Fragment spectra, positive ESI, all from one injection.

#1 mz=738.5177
strong (>30%): 70.0654 [C4H8N+] 86.0965 [C5H12N+] 155.0815 [C7H11N2O2+] 199.1808 [C11H23N2O+] 227.1751 [C12H23N2O2+] 268.1653 [C13H22N3O3+] 399.2604 [C19H35N4O5+]
medium (5-30%): 120.0812 [C8H10N+] 127.0882 136.0759 [C8H10NO+] 143.1200 159.0919 [C10H11N2+] 171.1131 [C8H15N2O2+] 240.1749 [C17H22N+] 245.1899 [C17H25O+] 269.1685 353.2543 400.2632
Assignment: Likely formula C37H67N7O8 ([M+H]+, ion C37H68N7O8+). Class: Carboxylic acids and derivatives. RT = 214 s

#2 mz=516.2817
strong (>30%): 70.0654 [C4H8N+] 229.1545 [C11H21N2O3+]
medium (5-30%): 72.0810 [C4H10N+] 86.0964 [C5H12N+] 129.0659 [C5H9N2O2+] 132.0809 [C9H10N+] 159.0915 [C10H11N2+] 187.0870 [C11H11N2O+] 230.1578 260.1387 [C14H18N3O2+] 288.1335 [C15H18N3O3+]
weak (<5%): 71.0687 74.0603 [C3H8NO+] 85.0399 110.0712 120.0807 183.1500
Assignment: Likely formula C26H37N5O6 ([M+H]+, ion C26H38N5O6+). RT = 172 s.
Chance of each structure for C26H37N5O6 [M+H]+: CCC(C)C(NC(=O)C1CCCN1C(=O)C(Cc1c[nH]c2ccccc12)NC(=O)C(N)C(C)O)C(=O)O (in silico): 9%; CC(C)CC(NC(=O)C1CCCN1C(=O)C(Cc1c[nH]c2ccccc12)NC(=O)C(N)C(C)O)C(=O)O (in silico): 4%; other: 87%

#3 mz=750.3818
strong (>30%): 86.0965 [C5H12N+] 120.0809 [C8H10N+] 159.0916 [C10H11N2+] 263.1021 301.1534 318.1806 [C17H24N3O3+] 320.1234
medium (5-30%): 130.0670 132.0810 [C9H10N+] 143.1199 144.0809 [C10H10N+] 160.0951 217.0973 [C12H13N2O2+] 235.1077 [C12H15N2O3+] 264.1053 321.1260 387.2021 405.2135
Assignment: Likely formula C38H51N7O9 ([M+H]+, ion C38H52N7O9+). Class: Polypeptides. RT = 212 s

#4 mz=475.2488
strong (>30%): 70.0654 [C4H8N+] 72.0810 [C4H10N+] 74.0603 [C3H8NO+] 84.0445 [C4H6NO+] 86.0964 [C5H12N+]
medium (5-30%): 87.0558 [C3H7N2O+] 101.0720 [C4H9N2O+] 132.1034 173.1308 181.0633 [C11H7N3+•] 198.0900 201.1253 [C12H15N3+•] 225.1023 [C14H13N2O+] 226.0855 [C14H12NO2+] 233.1531 [C15H21O2+] 243.1124 [C14H15N2O2+] 327.1360 457.2419 [C19H33N6O7+ (loss of H2O)]
Assignment: Likely formula C19H34N6O8 ([M+H]+, ion C19H35N6O8+). Class: Polypeptides. RT = 65 s.
Chance of each structure for C19H34N6O8 [M+H]+: CC(C)CC(NC(=O)C(NC(=O)C(CC(N)=O)NC(=O)C(N)CCC(N)=O)C(C)O)C(=O)O (in silico): 9%; CCC(C)C(NC(=O)C(NC(=O)C(CC(N)=O)NC(=O)C(N)CCC(N)=O)C(C)O)C(=O)O (in silico): 4%; other: 87%

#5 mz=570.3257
strong (>30%): 70.0654 [C4H8N+] 215.1391 [C10H19N2O3+]
medium (5-30%): 72.0810 [C4H10N+] 86.0965 [C5H12N+] 129.0660 [C5H9N2O2+] 155.0817 [C7H11N2O2+] 157.0973 [C7H13N2O2+] 169.1335 [C9H17N2O+] 183.1132 [C9H15N2O2+] 186.0876 [C7H12N3O3+] 216.1424 229.1298 [C9H17N4O3+] 230.1134 254.1495 [C12H20N3O3+] 257.1241 311.1761 [C19H23N2O2+] 328.1974 356.1928 [C15H26N5O5+]
Assignment: Likely formula C25H43N7O8 ([M+H]+, ion C25H44N7O8+). RT = 110 s.
Chance of each structure for C25H43N7O8 [M+H]+: CC(N)C(=O)NCC(=O)NCC(=O)NC(C)C(=O)NC(C(=O)N1CCCC1C(=O)NC(C(=O)O)C(C)C)C(C)C (in silico): 7%; CC(NC(=O)CN)C(=O)NCC(=O)NC(C)C(=O)NC(C(=O)N1CCCC1C(=O)NC(C(=O)O)C(C)C)C(C)C (in silico): 3%; other: 90%

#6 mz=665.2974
strong (>30%): 86.0964 [C5H12N+] 171.0791 [C10H9N3+•] 189.0901 [C12H13O2+] 217.0819
medium (5-30%): 60.0451 [C2H6NO+] 84.0452 [C4H6NO+] 102.0556 [C4H8NO2+] 126.0565 154.0512 173.1309 181.0630 [C11H7N3+•] 190.0932 199.0743 201.1258 [C12H15N3+•] 346.1305 415.1523 433.1635 [C14H29N2O13+] 528.2342
Assignment: Likely formula C26H44N6O14 ([M+H]+, ion C26H45N6O14+). Class: Polypeptides. RT = 81 s

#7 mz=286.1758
strong (>30%): 70.0654 [C4H8N+] 86.0965 [C5H12N+] 127.0867 [C6H11N2O+] 155.0815 [C7H11N2O2+]
medium (5-30%): 71.0688 72.0810 [C4H10N+] 84.0445 [C4H6NO+] 84.0808 [C5H10N+] 110.0714 129.1025 [C6H13N2O+] 130.0863 229.1546 [C11H21N2O3+ (loss of C2H3NO)] 286.1754 [C13H24N3O4+ precursor]
weak (<5%): 74.0609 116.0720 128.0908 147.1148 156.0872
Assignment: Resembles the [M+H]+ spectrum of diprotin A (CCC(C)C(N)C(=O)N1CCCC1C(=O)NC(C(=O)O)C(C)CC, m/z 342.2387); the precursor differs by -C4H8. Ion C13H24N3O4+, neutral C13H23N3O4. The link is tentative. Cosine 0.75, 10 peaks. RT = 89 s

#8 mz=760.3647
strong (>30%): 84.0445 [C4H6NO+] 101.0710 [C4H9N2O+] 358.1355
medium (5-30%): 70.0654 [C4H8N+] 72.0810 [C4H10N+] 86.0965 [C5H12N+] 87.0553 [C3H7N2O+] 88.0394 [C3H6NO2+] 130.0670 159.0938 184.0721 [C7H10N3O3+] 230.0769 244.0966 [C14H14NO3+] 247.1037 258.1598 [C15H20N3O+] 341.1157 359.1452 544.2148
Assignment: Likely formula C34H49N9O11 ([M+H]+, ion C34H50N9O11+). Class: Polypeptides. RT = 162 s.
Chance of each structure for C34H49N9O11 [M+H]+: CC(C)C(NC(=O)C(NC(=O)C(Cc1c[nH]c2ccccc12)NC(=O)C(CCC(N)=O)NC(=O)C(CC(=O)O)NC(=O)C(N)CC(N)=O)C(C)C)C(=O)O (in silico): 20%; other: 80%

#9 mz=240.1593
strong (>30%): 69.0701 [C5H9+] 76.0395 [C2H6NO2+] 123.1168 [C9H15+] 137.1326 [C10H17+] 172.0969 [C8H14NO3+ (loss of C5H8)] 240.1593 [C13H22NO3+ precursor]
medium (5-30%): 81.0700 [C6H9+] 95.0854 [C7H11+] 109.0649 [C7H9O+] 121.1011 [C9H13+] 138.0919 [C8H12NO+] 139.1137 147.1169 [C11H15+ (loss of C2H7NO3)] 157.1223 [C9H17O2+ (loss of C4H5NO)] 165.1275 [C11H17O+ (loss of C2H5NO2)] 184.0999 194.1572 203.1309 [C13H17NO+•]
Assignment: Likely formula C13H21NO3 ([M+H]+, ion C13H22NO3+). RT = 156 s.
Chance of each structure for C13H21NO3 [M+H]+: CC(C)=CCCC(C)=CCC(=O)NCC(=O)O (in silico): 10%; C=C(C)C(CC=C(C)C)CC(=O)NCC(=O)O (in silico): 4%; other: 86%

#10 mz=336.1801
strong (>30%): 165.0911 [C10H13O2+]
medium (5-30%): 166.0946 184.0971 [C9H14NO3+] 261.1479 [C16H21O3+ (loss of C2H5NO2)]
weak (<5%): 81.0699 243.1376 336.1807 [C18H26NO5+ precursor]
Assignment: Likely formula C18H25NO5 ([M+H]+, ion C18H26NO5+). Class: Carboxylic acids and derivatives. RT = 207 s.
Chance of each structure for C18H25NO5 [M+H]+: alpha-CEHC glycine, Cc1c(C)c2c(c(C)c1O)CCC(C)(CCC(=O)NCC(=O)O)O2: 47%; other: 53%

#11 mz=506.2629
strong (>30%): 70.0654 [C4H8N+] 136.0759 [C8H10NO+] 228.1340 [C10H18N3O3+] 233.1282 [C13H17N2O2+]
medium (5-30%): 72.0811 [C4H10N+] 84.0445 [C4H6NO+] 86.0965 [C5H12N+] 101.0721 [C4H9N2O+] 118.0877 120.0809 [C8H10N+] 181.0970 [C9H13N2O2+] 183.1128 [C9H15N2O2+] 229.1178 [C10H17N2O4+] 246.1446 [C10H20N3O4+] 261.1227 [C14H17N2O3+] 292.1289 [C14H18N3O4+] 389.1818 [C19H25N4O5+] 506.2608 [C24H36N5O7+ precursor]
Assignment: Likely formula C24H35N5O7 ([M+H]+, ion C24H36N5O7+). Class: Polypeptides. RT = 115 s.
Chance of each structure for C24H35N5O7 [M+H]+: CC(C)C(NC(=O)C(CCC(N)=O)NC(=O)C(Cc1ccc(O)cc1)NC(=O)C1CCCN1)C(=O)O (in silico): 22%; other: 78%

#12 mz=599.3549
strong (>30%): 70.0654 [C4H8N+] 229.1544 [C11H21N2O3+]
medium (5-30%): 72.0810 [C4H10N+] 86.0964 [C5H12N+] 120.0808 [C8H10N+] 141.1025 [C7H13N2O+] 159.0938 169.0996 187.0868 [C11H11N2O+] 200.1434 [C14H18N+] 229.1332 [C14H17N2O+] 230.1577 255.1126 [C15H15N2O2+] 255.1483 [C16H19N2O+] 272.1752 [C16H22N3O+] 300.1956 [C19H26NO2+] 301.1223 [C21H17O2+] 371.2071 [C20H27N4O3+]
Assignment: Likely formula C31H46N6O6 ([M+H]+, ion C31H47N6O6+). Class: Polypeptides. RT = 183 s

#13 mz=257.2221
strong (>30%): 240.1956 [C14H26NO2+ (loss of NH3)]
medium (5-30%): 81.0700 [C6H9+] 95.0854 [C7H11+] 109.1024 [C8H13+] 121.1013 [C9H13+] 135.1173 [C10H15+] 177.1637 [C13H21+ (loss of CH8N2O2)] 194.1905 [C13H24N+ (loss of CH5NO2)] 241.1989 257.2260
weak (<5%): 67.0551 69.0707 83.0864 [C6H11+] 97.1021 [C7H13+] 107.0867 [C8H11+] 195.1773 212.2045 213.1672
Assignment: Likely formula C14H28N2O2 ([M+H]+, ion C14H29N2O2+). Class: Fatty Acyls. RT = 217 s.
Chance of each structure: tetradecanediamide, NC(=O)CCCCCCCCCCCCC(N)=O as [M+H]+: 44%; 13-cyanotridecanoic acid, N#CCCCCCCCCCCCCC(=O)O as [M+NH4]+: 7%; other: 49%

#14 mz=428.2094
strong (>30%): 165.0910 [C10H13O2+]
medium (5-30%): 123.1169 [C9H15+] 166.0944 276.1257 [C12H22NO4S+]
weak (<5%): 126.0221 [C2H8NO3S+]
Assignment: Composition C21H34NO6S+; not identified further. RT = 219 s

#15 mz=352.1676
strong (>30%): 86.0964 [C5H12N+] 120.0809 [C8H10N+] 188.0708 [C11H10NO2+] 205.0974 [C11H13N2O2+]
medium (5-30%): 70.0654 [C4H8N+] 72.0810 [C4H10N+] 84.0807 [C5H10N+] 121.0843 136.0759 159.0939 164.0705 189.0753 259.1323 352.1648 [C20H22N3O3+ precursor]
weak (<5%): 130.0670 146.0622 175.0871 [C10H11N2O+] 206.1008
Assignment: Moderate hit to H-phe-trp-oh, C(c1c[nH]c2ccccc12)C(NC(=O)C(N)Cc1ccccc1)C(=O)O; C20H21N3O3 as [M+H]+. The formula is firmer than the structure. Class: Organic acids and derivatives > Carboxylic acids and derivatives. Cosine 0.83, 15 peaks. RT = 159 s

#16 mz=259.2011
strong (>30%): 86.0964 [C5H12N+] 146.1176 [C7H16NO2+]
medium (5-30%): 69.0702 [C5H9+] 87.0998 139.1119 157.1222 203.1280 214.1440 242.1382
weak (<5%): 72.0810 [C4H10N+] 111.1168 196.1337
Assignment: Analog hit: H-Leu-Ile-OH | CCC(C)C(NC(=O)C(N)CC(C)C)C(=O)O | [M+H]+ | delta +14.0157 | +CH2. That gives C13H26N2O3 ([M+H]+). The link is tentative. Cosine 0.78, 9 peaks. RT = 157 s

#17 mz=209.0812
strong (>30%): 106.0413 [C7H6O+•] 121.0649 [C8H9O+ (loss of C3H4O3)] 149.0597 [C9H9O2+ (loss of C2H4O2)] 177.0549 [C10H9O3+ (loss of CH4O)]
medium (5-30%): 75.0445 [C3H7O2+] 86.0972 91.0544 [C7H7+] 93.0334 [C6H5O+] 93.0700 [C7H9+] 95.0501 [C6H7O+] 103.0552 [C8H7+] 105.0710 [C8H9+] 125.0612 150.0653 153.0932 163.1138 167.0713 [C9H11O3+ (loss of C2H2O)] 181.0886
Assignment: Level 4: C11H13O4+. RT = 220 s

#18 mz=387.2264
strong (>30%): 70.0654 [C4H8N+] 86.0964 [C5H12N+] 215.1390 [C10H19N2O3+]
medium (5-30%): 72.0810 [C4H10N+] 84.0453 [C4H6NO+] 84.0808 [C5H10N+] 101.0720 [C4H9N2O+] 110.0716 [C5H8N3+] 129.0676 129.1025 [C6H13N2O+] 143.1195 145.0979 [C6H13N2O2+] 173.0920 [C7H13N2O3+] 187.1080 [C8H15N2O3+] 197.1318 [C15H17+] 216.1425 240.0987 [C10H14N3O4+] 370.2157
Assignment: Likely formula C17H30N4O6 ([M+H]+, ion C17H31N4O6+). Class: Polypeptides. RT = 47 s

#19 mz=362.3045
strong (>30%): 91.0542 [C7H7+] 362.3052 [C23H40NO2+ precursor]
medium (5-30%): 58.0656 [C3H8N+] 81.0707 [C6H9+] 95.0865 [C7H11+] 107.0857 [C8H11+] 109.1013 [C8H13+] 126.0222 167.0702 201.0915 221.1574 238.1075 254.2472 [C16H32NO+] 270.2420 [C16H32NO2+ (loss of C7H8)] 281.1542 329.1750 345.1701 347.1851
Assignment: Composition C23H40NO2+; not identified further. RT = 208 s

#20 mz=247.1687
strong (>30%): 95.0855 [C7H11+] 109.1013 [C8H13+] 124.0872 135.1170 [C10H15+] 153.1276 [C10H17O+ (loss of C6H6O)] 201.1670 229.1601 [C16H21O+ (loss of H2O)] 231.1409 247.1690 [C16H23O2+ precursor]
medium (5-30%): 69.0708 [C5H9+] 81.0700 [C6H9+] 93.0709 [C7H9+] 97.0662 107.0868 [C8H11+] 123.0439 [C7H7O2+] 123.0818 159.1189 219.1781
Assignment: Composition C16H23O2+; not identified further. RT = 214 s

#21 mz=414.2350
strong (>30%): 70.0654 [C4H8N+] 86.0965 [C5H12N+] 229.1545 [C11H21N2O3+]
medium (5-30%): 72.0811 [C4H10N+] 84.0444 [C4H6NO+] 84.0808 [C5H10N+] 110.0714 [C5H8N3+] 129.1038 141.0661 [C6H9N2O2+] 155.0814 [C7H11N2O2+] 183.1493 [C10H19N2O+] 187.1080 [C8H15N2O3+] 212.1065 [C14H14NO+] 230.1612 [C9H20N5O2+] 245.1130 [C10H17N2O5+]
weak (<5%): 130.0881 159.0790 284.1272
Assignment: Likely formula C18H31N5O6 ([M+H]+, ion C18H32N5O6+). RT = 93 s

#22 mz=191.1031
strong (>30%): 72.0810 [C4H10N+] 74.0602 [C3H8NO+] 84.0808 [C5H10N+] 110.0713 120.0656 [C4H10NO3+ (loss of C3H5NO)] 128.0707 [C6H10NO2+ (loss of CH5NO2)] 186.9680
medium (5-30%): 56.0499 [C3H6N+] 56.9652 60.0448 [C2H6NO+] 70.0654 [C4H8N+] 73.0286 [C3H5O2+] 84.0445 [C4H6NO+] 104.0654 143.0189 156.0766 165.0070 173.0920 [C7H13N2O3+ (loss of H2O)]
Assignment: Likely formula C7H14N2O4 ([M+H]+, ion C7H15N2O4+). RT = 23 s.
Chance of each structure for C7H14N2O4 [M+H]+: alanyl-threonine, CC(N)C(=O)NC(C(=O)O)C(C)O: 34%; other: 66%

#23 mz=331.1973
strong (>30%): 72.0810 [C4H10N+] 86.0965 [C5H12N+] 185.1650 [C10H21N2O+]
medium (5-30%): 70.0654 [C4H8N+] 120.0807 [C8H10N+] 132.1022 [C6H14NO2+] 157.1336 [C8H17N2O+] 186.1238 [C8H16N3O2+] 199.1805 [C11H23N2O+] 213.1598 [C11H21N2O2+] 214.1184 [C9H16N3O3+] 215.1389 [C10H19N2O3+] 217.1182 [C9H17N2O4+]
weak (<5%): 84.0445 [C4H6NO+] 84.0809 [C5H10N+] 127.0866 141.1025 [C7H13N2O+] 169.0972 [C8H13N2O2+]
Assignment: Likely formula C14H26N4O5 ([M+H]+, ion C14H27N4O5+). RT = 55 s

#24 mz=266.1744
strong (>30%): 234.1486 [C14H20NO2+ (loss of CH4O)]
medium (5-30%): 59.0501 [C3H7O+] 69.0707 [C5H9+] 72.0816 [C4H10N+] 86.0964 [C5H12N+] 120.0823 139.0503 148.0759 [C9H10NO+] 176.1069 [C11H14NO+ (loss of C4H10O2)] 191.0726 192.1413 204.1414 207.1408 216.1415 234.1273 235.1521
weak (<5%): 70.0659 [C4H8N+] 119.0867 [C9H11+]
Assignment: Likely formula C15H23NO3 ([M+H]+, ion C15H24NO3+). RT = 157 s

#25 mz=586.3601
strong (>30%): 70.0654 [C4H8N+] 120.0809 [C8H10N+] 183.1494 [C10H19N2O+] 211.1442 [C11H19N2O2+] 229.1545 [C11H21N2O3+]
medium (5-30%): 86.0964 [C5H12N+] 217.1337 [C13H17N2O+] 230.1580 245.1282 [C14H17N2O2+] 343.1644 [C19H23N2O4+] 358.2118 [C20H28N3O3+] 376.2230 [C20H30N3O4+] 586.3605 [C31H48N5O6+ precursor]
weak (<5%): 71.0688 72.0810 98.0600 [C5H8NO+] 159.0917 212.1477
Assignment: Likely formula C31H47N5O6 ([M+H]+, ion C31H48N5O6+). Class: Polypeptides. RT = 199 s

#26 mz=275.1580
strong (>30%): 70.0654 [C4H8N+] 72.0810 [C4H10N+] 84.0444 [C4H6NO+] 84.0809 [C5H10N+] 85.0397 [C3H5N2O+] 86.0965 [C5H12N+] 120.0809 [C8H10N+] 129.1026 [C6H13N2O+] 136.0758 [C8H10NO+] 257.1501 [C12H21N2O4+ (loss of H2O)]
medium (5-30%): 98.0602 [C5H8NO+] 110.0725 116.0721 130.0880 132.1032 159.0938 197.1318 211.1473
Assignment: Likely formula C12H22N2O5 ([M+H]+, ion C12H23N2O5+). Class: Carboxylic acids and derivatives. RT = 89 s

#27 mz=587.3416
strong (>30%): 86.0965 [C5H12N+] 228.1342 [C10H18N3O3+]
medium (5-30%): 70.0654 [C4H8N+] 72.0810 [C4H10N+] 84.0445 [C4H6NO+] 101.0710 [C4H9N2O+] 102.0550 [C4H8NO2+] 118.0863 [C5H12NO2+] 159.0916 [C10H11N2+] 183.1130 [C9H15N2O2+] 197.1286 [C10H17N2O2+] 201.1238 [C9H17N2O3+] 211.1079 [C10H15N2O3+] 215.1391 [C10H19N2O3+] 229.1215 [C15H17O2+] 244.0923 [C9H14N3O5+] 357.1769 [C15H25N4O6+] 470.2609 [C21H36N5O7+]
Assignment: Likely formula C26H46N6O9 ([M+H]+, ion C26H47N6O9+). Class: Polypeptides. RT = 145 s

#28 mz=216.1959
strong (>30%): 69.0703 [C5H9+] 81.0701 [C6H9+] 83.0857 [C6H11+] 97.1013 [C7H13+] 107.0857 [C8H11+] 121.1029 163.1480 [C12H19+ (loss of 2 H2O + NH3)] 181.1614
medium (5-30%): 55.0551 [C4H7+] 57.0707 [C4H9+] 72.0817 [C4H10N+] 93.0708 [C7H9+] 95.0865 [C7H11+] 97.0658 [C6H9O+] 109.1023 [C8H13+] 125.0978 195.0876 198.1884
Assignment: Composition C12H26NO2+; not identified further. RT = 212 s

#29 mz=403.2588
strong (>30%): 86.0965 [C5H12N+]
medium (5-30%): 70.0654 [C4H8N+] 72.0810 [C4H10N+] 87.1006 110.0713 [C5H8N3+] 120.0808 [C8H10N+] 129.1024 [C6H13N2O+] 136.0758 [C8H10NO+] 143.1180 [C7H15N2O+] 171.1128 [C8H15N2O2+] 173.1287 [C8H17N2O2+] 201.1266 [C14H17O+] 215.1388 [C10H19N2O3+] 233.1494 [C10H21N2O4+]
weak (<5%): 74.0602 [C3H8NO+] 84.0445 116.0708 157.1334 [C8H17N2O+]
Assignment: Likely formula C18H34N4O6 ([M+H]+, ion C18H35N4O6+). Class: Polypeptides. RT = 124 s

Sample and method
Sample origin: Mus musculus
Mass spectrometer: Q-Exactive
Preparation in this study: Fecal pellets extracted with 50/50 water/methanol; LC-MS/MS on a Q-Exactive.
Sample: treatment: room air control; time: collection 4; extract: 50/50 water/methanol; medium: high-fat diet; dose: 8 weeks; setting: On counter; cage: 4; latitude and longitude as deposited: 32.84 N, 117.26 W; material: feces; genotype: LDLR knockout
Study: Mouse Fecal Metabolites
